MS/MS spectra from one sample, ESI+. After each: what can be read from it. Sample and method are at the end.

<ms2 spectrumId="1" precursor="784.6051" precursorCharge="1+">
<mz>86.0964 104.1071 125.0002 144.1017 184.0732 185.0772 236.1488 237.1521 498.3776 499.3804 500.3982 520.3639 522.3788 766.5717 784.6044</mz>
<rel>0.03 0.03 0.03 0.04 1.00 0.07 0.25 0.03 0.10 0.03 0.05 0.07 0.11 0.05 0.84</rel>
<label>"" "" "" "C7H14NO2+" "" "" "C10H22NO5+" "" "C28H52NO6+" "" "" "C30H50NO6+" "C30H52NO6+" "" "precursor"</label>
</ms2>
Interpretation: Level 3: DGTS 38:6 | C48H81NO7 | [M+H]+. RT 1314 s.

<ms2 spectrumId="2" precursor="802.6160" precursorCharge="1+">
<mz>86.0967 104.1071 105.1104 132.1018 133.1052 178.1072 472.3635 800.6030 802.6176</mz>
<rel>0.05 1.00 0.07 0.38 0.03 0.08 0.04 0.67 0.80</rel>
<label>"C5H12N+" "C5H14NO+" "" "C6H14NO2+" "" "C7H16NO4+" "" "" "precursor"</label>
</ms2>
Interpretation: C48H84NO8+; most likely C48H83NO8 as [M+H]+. No structure assigned. Likely class: Glycerolipids. Confidence 0.96. RT 1314 s.

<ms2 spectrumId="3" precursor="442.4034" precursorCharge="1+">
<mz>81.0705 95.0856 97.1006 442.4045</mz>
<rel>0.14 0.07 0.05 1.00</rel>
<label>"C6H9+" "C7H11+" "C7H13+" "precursor"</label>
</ms2>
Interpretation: Composition C30H52NO+; not identified further. Confidence 0.95. RT 1315 s.

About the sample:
Species: Orbicella faveolata
Instrument: impact II
Study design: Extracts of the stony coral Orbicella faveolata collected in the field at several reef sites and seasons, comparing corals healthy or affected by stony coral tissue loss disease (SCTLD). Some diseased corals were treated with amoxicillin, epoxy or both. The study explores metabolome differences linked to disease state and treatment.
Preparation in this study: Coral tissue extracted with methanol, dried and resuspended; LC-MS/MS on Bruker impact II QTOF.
Time: Winter
Material: coral tissue extract
Data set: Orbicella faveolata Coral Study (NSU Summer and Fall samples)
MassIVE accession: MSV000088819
